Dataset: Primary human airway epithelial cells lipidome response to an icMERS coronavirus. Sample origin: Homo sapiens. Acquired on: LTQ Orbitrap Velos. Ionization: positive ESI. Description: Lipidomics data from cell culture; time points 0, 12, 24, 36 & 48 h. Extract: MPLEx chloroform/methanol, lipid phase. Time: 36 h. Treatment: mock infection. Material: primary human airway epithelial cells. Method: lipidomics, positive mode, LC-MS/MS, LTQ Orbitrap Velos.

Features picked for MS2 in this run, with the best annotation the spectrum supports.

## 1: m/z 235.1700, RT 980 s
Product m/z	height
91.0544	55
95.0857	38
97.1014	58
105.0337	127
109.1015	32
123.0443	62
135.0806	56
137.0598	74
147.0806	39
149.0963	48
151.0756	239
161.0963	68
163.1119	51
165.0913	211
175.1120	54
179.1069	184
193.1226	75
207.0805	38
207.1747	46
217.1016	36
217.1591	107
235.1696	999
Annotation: The ion is C15H23O2+. Class: Organooxygen compounds. Estimated probability 1.00.
Assigned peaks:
- 235.1696: precursor
- 217.1591: C15H21O+ (loss of H2O)
- 207.1747: C14H23O+ (loss of CO)
- 193.1226: C12H17O2+ (loss of C3H6)
- 179.1069: C11H15O2+ (loss of C4H8)
- 175.1120: C12H15O+ (loss of C3H8O)
- 165.0913: C10H13O2+ (loss of C5H10)
- 163.1119: C11H15O+ (loss of C4H8O)
- 161.0963: C11H13O+ (loss of C4H10O)
- 151.0756: C9H11O2+ (loss of C6H12)
- 149.0963: C10H13O+ (loss of C5H10O)
- 147.0806: C10H11O+ (loss of C5H12O)
- 137.0598: C8H9O2+ (loss of C7H14)
- 135.0806: C9H11O+
- 123.0443: C7H7O2+
- 109.1015: C8H13+
- 105.0337: C7H5O+
- 97.1014: C7H13+
- 95.0857: C7H11+
- 91.0544: C7H7+

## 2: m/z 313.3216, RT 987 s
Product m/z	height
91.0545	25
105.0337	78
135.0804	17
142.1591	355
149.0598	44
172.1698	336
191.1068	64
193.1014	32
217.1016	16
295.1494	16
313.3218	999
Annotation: C19H41N2O+; most likely C19H40N2O as [M+H]+. No structure assigned. Class: Carboxylic acids and derivatives. Estimated probability 0.96.
Candidates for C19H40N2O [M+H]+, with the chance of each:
- CCCCCCCCNCCC(=O)NCCCCCCCC (in silico) (0.10)
- none of these (0.90)
Assigned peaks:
- 313.3218: precursor
- 172.1698: C10H22NO+
- 142.1591: C9H20N+
- 91.0545: C7H7+

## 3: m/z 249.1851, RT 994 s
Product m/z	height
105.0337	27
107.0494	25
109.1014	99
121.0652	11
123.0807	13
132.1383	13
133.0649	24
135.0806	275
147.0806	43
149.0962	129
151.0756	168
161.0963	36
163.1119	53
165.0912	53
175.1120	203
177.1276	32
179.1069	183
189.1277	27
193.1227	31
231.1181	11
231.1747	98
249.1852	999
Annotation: C16H25O2+; most likely C16H24O2 as [M+H]+. No structure assigned. Estimated probability 0.97.
Assigned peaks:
- 249.1852: precursor
- 231.1747: C16H23O+ (loss of H2O)
- 193.1227: C12H17O2+ (loss of C4H8)
- 189.1277: C13H17O+ (loss of C3H8O)
- 179.1069: C11H15O2+ (loss of C5H10)
- 177.1276: C12H17O+ (loss of C4H8O)
- 175.1120: C12H15O+ (loss of C4H10O)
- 165.0912: C10H13O2+ (loss of C6H12)
- 163.1119: C11H15O+ (loss of C5H10O)
- 161.0963: C11H13O+ (loss of C5H12O)
- 151.0756: C9H11O2+ (loss of C7H14)
- 149.0962: C10H13O+
- 147.0806: C10H11O+
- 135.0806: C9H11O+
- 133.0649: C9H9O+
- 123.0807: C8H11O+
- 121.0652: C8H9O+
- 109.1014: C8H13+
- 107.0494: C7H7O+
- 105.0337: C7H5O+

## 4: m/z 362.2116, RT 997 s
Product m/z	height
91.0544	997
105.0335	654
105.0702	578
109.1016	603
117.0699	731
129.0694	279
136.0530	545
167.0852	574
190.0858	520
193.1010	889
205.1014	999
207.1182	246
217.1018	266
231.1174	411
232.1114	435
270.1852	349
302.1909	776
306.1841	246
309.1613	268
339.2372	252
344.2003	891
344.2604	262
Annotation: The ion is C24H28NO2+. Estimated probability 0.98.
Assigned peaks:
- 344.2003: C24H26NO+ (loss of H2O)
- 306.1841: C21H24NO+ (loss of C3H4O)
- 302.1909: C22H24N+ (loss of C2H4O2)
- 270.1852: C18H24NO+ (loss of C6H4O)
- 232.1114: C17H14N+
- 231.1174: C18H15+
- 217.1018: C17H13+
- 205.1014: C16H13+
- 193.1010: C15H13+
- 190.0858: C11H12NO2+
- 167.0852: C13H11+
- 136.0530: C8H8O2+•
- 129.0694: C10H9+
- 117.0699: C9H9+
- 109.1016: C8H13+
- 105.0702: C8H9+
- 105.0335: C7H5O+
- 91.0544: C7H7+

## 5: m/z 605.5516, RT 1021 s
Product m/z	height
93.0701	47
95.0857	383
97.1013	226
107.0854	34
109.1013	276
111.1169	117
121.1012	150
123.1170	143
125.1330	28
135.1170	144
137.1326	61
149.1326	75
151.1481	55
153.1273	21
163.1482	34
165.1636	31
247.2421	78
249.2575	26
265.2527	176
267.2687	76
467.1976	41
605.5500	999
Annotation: C39H73O4+; most likely C39H74O5 as [M+H-H2O]+. No structure assigned. Estimated probability 0.94.
Assigned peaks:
- 605.5500: precursor
- 267.2687: C18H35O+
- 265.2527: C18H33O+
- 249.2575: C18H33+
- 247.2421: C18H31+
- 165.1636: C12H21+
- 163.1482: C12H19+
- 153.1273: C10H17O+
- 151.1481: C11H19+
- 149.1326: C11H17+
- 137.1326: C10H17+
- 135.1170: C10H15+
- 125.1330: C9H17+
- 123.1170: C9H15+
- 121.1012: C9H13+
- 111.1169: C8H15+
- 109.1013: C8H13+
- 107.0854: C8H11+
- 97.1013: C7H13+
- 95.0857: C7H11+
- 93.0701: C7H9+

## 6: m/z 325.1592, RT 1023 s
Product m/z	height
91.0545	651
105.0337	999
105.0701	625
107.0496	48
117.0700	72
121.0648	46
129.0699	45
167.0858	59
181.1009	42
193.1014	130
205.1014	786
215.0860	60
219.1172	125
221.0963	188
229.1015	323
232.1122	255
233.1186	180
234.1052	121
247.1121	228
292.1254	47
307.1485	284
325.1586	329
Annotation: The ion is C24H21O+. Estimated probability 0.95.
Assigned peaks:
- 325.1586: precursor
- 307.1485: C24H19+ (loss of H2O)
- 247.1121: C18H15O+ (loss of C6H6)
- 234.1052: C17H14O+•
- 229.1015: C18H13+ (loss of C6H8O)
- 221.0963: C16H13O+
- 219.1172: C17H15+
- 215.0860: C17H11+
- 205.1014: C16H13+
- 193.1014: C15H13+
- 181.1009: C14H13+
- 167.0858: C13H11+
- 129.0699: C10H9+
- 121.0648: C8H9O+
- 117.0700: C9H9+
- 107.0496: C7H7O+
- 105.0701: C8H9+
- 105.0337: C7H5O+
- 91.0545: C7H7+

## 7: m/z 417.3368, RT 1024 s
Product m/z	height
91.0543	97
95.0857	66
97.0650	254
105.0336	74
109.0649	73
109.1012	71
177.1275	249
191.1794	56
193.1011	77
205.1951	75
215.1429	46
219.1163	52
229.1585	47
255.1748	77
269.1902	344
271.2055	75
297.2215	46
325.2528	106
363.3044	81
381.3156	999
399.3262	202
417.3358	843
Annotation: The ion is C27H45O3+. Class: Steroids and steroid derivatives. Estimated probability 1.00.
Assigned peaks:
- 417.3358: precursor
- 399.3262: C27H43O2+ (loss of H2O)
- 381.3156: C27H41O+ (loss of 2 H2O)
- 363.3044: C27H39+ (loss of 3 H2O)
- 271.2055: C19H27O+
- 229.1585: C16H21O+
- 215.1429: C15H19O+
- 205.1951: C15H25+
- 193.1011: C15H13+
- 191.1794: C14H23+
- 177.1275: C12H17O+
- 109.1012: C8H13+
- 109.0649: C7H9O+
- 105.0336: C7H5O+
- 97.0650: C6H9O+
- 95.0857: C7H11+
- 91.0543: C7H7+

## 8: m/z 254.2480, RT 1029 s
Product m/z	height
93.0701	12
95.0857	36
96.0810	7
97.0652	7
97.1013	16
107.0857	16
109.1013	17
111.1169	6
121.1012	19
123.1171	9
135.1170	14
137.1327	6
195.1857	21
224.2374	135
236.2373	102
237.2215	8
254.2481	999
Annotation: The ion is C16H32NO+. Estimated probability 0.99.
Assigned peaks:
- 254.2481: precursor
- 237.2215: C16H29O+ (loss of NH3)
- 236.2373: C16H30N+ (loss of H2O)
- 224.2374: C15H30N+ (loss of CH2O)
- 137.1327: C10H17+
- 135.1170: C10H15+
- 123.1171: C9H15+
- 121.1012: C9H13+
- 111.1169: C8H15+
- 109.1013: C8H13+
- 107.0857: C8H11+
- 97.1013: C7H13+
- 97.0652: C6H9O+
- 96.0810: C6H10N+
- 95.0857: C7H11+
- 93.0701: C7H9+

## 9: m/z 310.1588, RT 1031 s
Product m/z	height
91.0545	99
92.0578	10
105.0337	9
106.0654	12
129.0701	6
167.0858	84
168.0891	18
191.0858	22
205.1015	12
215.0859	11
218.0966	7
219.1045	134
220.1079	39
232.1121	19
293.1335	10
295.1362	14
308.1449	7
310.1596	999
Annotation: C23H20N+; most likely C23H19N as [M+H]+. No structure assigned. Estimated probability 0.93.
Assigned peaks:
- 310.1596: precursor
- 295.1362: C22H17N+•
- 293.1335: C23H17+ (loss of NH3)
- 232.1121: C17H14N+ (loss of C6H6)
- 219.1045: C16H13N+•
- 218.0966: C16H12N+ (loss of C7H8)
- 215.0859: C17H11+ (loss of C6H9N)
- 205.1015: C16H13+
- 191.0858: C15H11+
- 167.0858: C13H11+
- 129.0701: C10H9+
- 106.0654: C7H8N+
- 91.0545: C7H7+

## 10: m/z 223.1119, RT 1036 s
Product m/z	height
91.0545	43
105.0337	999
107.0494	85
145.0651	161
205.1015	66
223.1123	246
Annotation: C16H15O+; most likely C16H14O as [M+H]+. No structure assigned. Estimated probability 0.89.
Assigned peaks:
- 223.1123: precursor
- 205.1015: C16H13+ (loss of H2O)
- 145.0651: C10H9O+ (loss of C6H6)
- 107.0494: C7H7O+
- 105.0337: C7H5O+
- 91.0545: C7H7+

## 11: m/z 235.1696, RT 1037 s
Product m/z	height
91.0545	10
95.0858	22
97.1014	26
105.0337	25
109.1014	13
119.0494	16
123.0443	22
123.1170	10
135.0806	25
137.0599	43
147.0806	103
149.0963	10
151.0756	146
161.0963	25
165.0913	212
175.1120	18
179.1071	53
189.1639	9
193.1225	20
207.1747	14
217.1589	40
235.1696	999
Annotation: C15H23O2+; most likely C15H22O2 as [M+H]+. No structure assigned. Class: Organooxygen compounds. Estimated probability 0.96.
Assigned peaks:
- 235.1696: precursor
- 217.1589: C15H21O+ (loss of H2O)
- 207.1747: C14H23O+ (loss of CO)
- 193.1225: C12H17O2+ (loss of C3H6)
- 189.1639: C14H21+ (loss of CH2O2)
- 179.1071: C11H15O2+ (loss of C4H8)
- 175.1120: C12H15O+ (loss of C3H8O)
- 165.0913: C10H13O2+ (loss of C5H10)
- 161.0963: C11H13O+ (loss of C4H10O)
- 151.0756: C9H11O2+ (loss of C6H12)
- 149.0963: C10H13O+ (loss of C5H10O)
- 147.0806: C10H11O+ (loss of C5H12O)
- 137.0599: C8H9O2+ (loss of C7H14)
- 135.0806: C9H11O+
- 123.1170: C9H15+
- 123.0443: C7H7O2+
- 119.0494: C8H7O+
- 109.1014: C8H13+
- 105.0337: C7H5O+
- 97.1014: C7H13+
- 95.0858: C7H11+
- 91.0545: C7H7+

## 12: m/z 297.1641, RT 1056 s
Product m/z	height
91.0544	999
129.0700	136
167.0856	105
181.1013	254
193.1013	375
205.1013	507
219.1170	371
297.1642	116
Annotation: The ion is C23H21+. Estimated probability 0.94.
Assigned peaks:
- 297.1642: precursor
- 219.1170: C17H15+ (loss of C6H6)
- 205.1013: C16H13+ (loss of C7H8)
- 193.1013: C15H13+
- 181.1013: C14H13+
- 167.0856: C13H11+
- 129.0700: C10H9+
- 91.0544: C7H7+

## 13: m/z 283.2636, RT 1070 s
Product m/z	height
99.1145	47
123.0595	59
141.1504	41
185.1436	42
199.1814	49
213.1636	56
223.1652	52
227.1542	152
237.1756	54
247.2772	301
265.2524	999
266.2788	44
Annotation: C18H35O2+; most likely C18H34O2 as [M+H]+. No structure assigned. Estimated probability 0.91.
Assigned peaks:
- 265.2524: C18H33O+ (loss of H2O)

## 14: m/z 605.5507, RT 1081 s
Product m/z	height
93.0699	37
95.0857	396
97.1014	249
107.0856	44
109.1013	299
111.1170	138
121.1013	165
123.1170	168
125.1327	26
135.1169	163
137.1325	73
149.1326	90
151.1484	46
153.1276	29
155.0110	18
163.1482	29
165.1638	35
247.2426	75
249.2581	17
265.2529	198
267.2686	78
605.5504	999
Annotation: The ion is C39H73O4+. Class: Glycerolipids. Estimated probability 1.00.
Assigned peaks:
- 605.5504: precursor
- 267.2686: C18H35O+
- 265.2529: C18H33O+
- 249.2581: C18H33+
- 247.2426: C18H31+
- 165.1638: C12H21+
- 163.1482: C12H19+
- 153.1276: C10H17O+
- 151.1484: C11H19+
- 149.1326: C11H17+
- 137.1325: C10H17+
- 135.1169: C10H15+
- 125.1327: C9H17+
- 123.1170: C9H15+
- 121.1013: C9H13+
- 111.1170: C8H15+
- 109.1013: C8H13+
- 107.0856: C8H11+
- 97.1014: C7H13+
- 95.0857: C7H11+
- 93.0699: C7H9+

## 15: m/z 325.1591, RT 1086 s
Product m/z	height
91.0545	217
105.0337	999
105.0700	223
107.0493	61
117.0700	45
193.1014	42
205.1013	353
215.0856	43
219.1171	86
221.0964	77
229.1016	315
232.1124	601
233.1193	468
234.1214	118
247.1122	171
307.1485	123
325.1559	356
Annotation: The ion is C24H21O+. Estimated probability 0.95.
Assigned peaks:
- 325.1559: precursor
- 307.1485: C24H19+ (loss of H2O)
- 247.1122: C18H15O+ (loss of C6H6)
- 229.1016: C18H13+ (loss of C6H8O)
- 221.0964: C16H13O+
- 219.1171: C17H15+
- 215.0856: C17H11+
- 205.1013: C16H13+
- 193.1014: C15H13+
- 117.0700: C9H9+
- 107.0493: C7H7O+
- 105.0700: C8H9+
- 105.0337: C7H5O+
- 91.0545: C7H7+

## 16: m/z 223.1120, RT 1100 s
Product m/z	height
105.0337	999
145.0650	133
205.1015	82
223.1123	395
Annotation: C16H15O+; most likely C16H14O as [M+H]+. No structure assigned. Estimated probability 0.89.
Assigned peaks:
- 223.1123: precursor
- 205.1015: C16H13+ (loss of H2O)
- 145.0650: C10H9O+ (loss of C6H6)
- 105.0337: C7H5O+

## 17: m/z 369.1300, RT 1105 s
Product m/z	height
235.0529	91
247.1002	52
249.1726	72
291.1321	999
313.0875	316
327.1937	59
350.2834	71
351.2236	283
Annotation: Not annotated.

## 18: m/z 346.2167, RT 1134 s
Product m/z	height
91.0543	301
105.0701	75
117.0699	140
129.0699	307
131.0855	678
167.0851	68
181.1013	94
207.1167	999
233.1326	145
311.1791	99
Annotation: Ion formula probably C24H28NO+. Estimated probability 0.82.
Assigned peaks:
- 311.1791: C24H23+ (loss of H2O + NH3)
- 233.1326: C18H17+
- 207.1167: C16H15+
- 181.1013: C14H13+
- 167.0851: C13H11+
- 131.0855: C10H11+
- 129.0699: C10H9+
- 117.0699: C9H9+
- 105.0701: C8H9+
- 91.0543: C7H7+

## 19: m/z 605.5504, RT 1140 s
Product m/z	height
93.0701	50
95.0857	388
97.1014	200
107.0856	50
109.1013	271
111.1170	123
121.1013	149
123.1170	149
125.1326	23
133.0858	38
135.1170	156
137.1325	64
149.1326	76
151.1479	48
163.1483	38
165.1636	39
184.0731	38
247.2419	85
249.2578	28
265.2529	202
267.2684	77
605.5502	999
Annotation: C39H73O4+; most likely C39H74O5 as [M+H-H2O]+. No structure assigned. Class: Glycerolipids. Estimated probability 0.94.
Assigned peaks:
- 605.5502: precursor
- 267.2684: C18H35O+
- 265.2529: C18H33O+
- 249.2578: C18H33+
- 247.2419: C18H31+
- 165.1636: C12H21+
- 163.1483: C12H19+
- 151.1479: C11H19+
- 149.1326: C11H17+
- 137.1325: C10H17+
- 135.1170: C10H15+
- 125.1326: C9H17+
- 123.1170: C9H15+
- 121.1013: C9H13+
- 111.1170: C8H15+
- 109.1013: C8H13+
- 107.0856: C8H11+
- 97.1014: C7H13+
- 95.0857: C7H11+
- 93.0701: C7H9+

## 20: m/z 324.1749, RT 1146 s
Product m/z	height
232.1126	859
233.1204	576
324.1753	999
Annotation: The ion is C24H22N+. Estimated probability 0.99.
Assigned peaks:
- 324.1753: precursor
- 233.1204: C17H15N+•
- 232.1126: C17H14N+ (loss of C7H8)

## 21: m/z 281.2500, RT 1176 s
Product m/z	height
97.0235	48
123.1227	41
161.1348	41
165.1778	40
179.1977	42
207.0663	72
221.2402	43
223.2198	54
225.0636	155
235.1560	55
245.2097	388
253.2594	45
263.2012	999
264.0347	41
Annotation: Unassigned.

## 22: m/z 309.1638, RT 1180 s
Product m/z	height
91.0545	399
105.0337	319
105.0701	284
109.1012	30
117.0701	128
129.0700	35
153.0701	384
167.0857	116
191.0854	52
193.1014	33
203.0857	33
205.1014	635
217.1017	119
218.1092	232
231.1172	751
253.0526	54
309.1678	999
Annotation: The ion is C24H21+. Estimated probability 1.00.
Assigned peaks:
- 309.1678: precursor
- 231.1172: C18H15+ (loss of C6H6)
- 218.1092: C17H14+•
- 217.1017: C17H13+ (loss of C7H8)
- 205.1014: C16H13+
- 203.0857: C16H11+
- 193.1014: C15H13+
- 191.0854: C15H11+
- 167.0857: C13H11+
- 153.0701: C12H9+
- 129.0700: C10H9+
- 117.0701: C9H9+
- 109.1012: C8H13+
- 105.0701: C8H9+
- 91.0545: C7H7+

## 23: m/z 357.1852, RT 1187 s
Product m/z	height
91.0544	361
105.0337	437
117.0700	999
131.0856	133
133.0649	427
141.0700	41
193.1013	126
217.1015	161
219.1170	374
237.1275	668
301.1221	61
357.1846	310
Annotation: The ion is C25H25O2+. Estimated probability 0.95.
Assigned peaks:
- 357.1846: precursor
- 301.1221: C21H17O2+ (loss of C4H8)
- 237.1275: C17H17O+
- 219.1170: C17H15+
- 217.1015: C17H13+
- 193.1013: C15H13+
- 141.0700: C11H9+
- 133.0649: C9H9O+
- 131.0856: C10H11+
- 117.0700: C9H9+
- 105.0337: C7H5O+
- 91.0544: C7H7+

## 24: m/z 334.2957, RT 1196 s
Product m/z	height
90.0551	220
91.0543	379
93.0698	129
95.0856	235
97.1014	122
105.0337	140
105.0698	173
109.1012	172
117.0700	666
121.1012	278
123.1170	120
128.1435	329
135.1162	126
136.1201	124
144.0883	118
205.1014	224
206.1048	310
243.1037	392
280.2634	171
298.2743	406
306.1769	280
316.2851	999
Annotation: Ion formula probably C18H40NO4+. Estimated probability 0.86.
Assigned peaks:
- 316.2851: C18H38NO3+ (loss of H2O)
- 298.2743: C18H36NO2+ (loss of 2 H2O)
- 280.2634: C18H34NO+ (loss of 3 H2O)
- 135.1162: C10H15+
- 128.1435: C8H18N+
- 123.1170: C9H15+
- 121.1012: C9H13+
- 117.0700: C9H9+
- 109.1012: C8H13+
- 105.0698: C8H9+
- 97.1014: C7H13+
- 95.0856: C7H11+
- 93.0698: C7H9+
- 91.0543: C7H7+
- 90.0551: C3H8NO2+

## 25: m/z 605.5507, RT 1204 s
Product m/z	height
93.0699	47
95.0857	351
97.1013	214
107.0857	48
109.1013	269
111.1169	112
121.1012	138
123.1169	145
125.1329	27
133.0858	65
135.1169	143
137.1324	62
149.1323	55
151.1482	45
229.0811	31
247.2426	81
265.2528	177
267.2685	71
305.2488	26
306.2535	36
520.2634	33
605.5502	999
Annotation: The ion is C39H73O4+. Class: Glycerolipids. Estimated probability 1.00.
Assigned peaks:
- 605.5502: precursor
- 305.2488: C20H33O2+
- 267.2685: C18H35O+
- 265.2528: C18H33O+
- 247.2426: C18H31+
- 151.1482: C11H19+
- 149.1323: C11H17+
- 137.1324: C10H17+
- 135.1169: C10H15+
- 125.1329: C9H17+
- 123.1169: C9H15+
- 121.1012: C9H13+
- 111.1169: C8H15+
- 109.1013: C8H13+
- 107.0857: C8H11+
- 97.1013: C7H13+
- 95.0857: C7H11+
- 93.0699: C7H9+
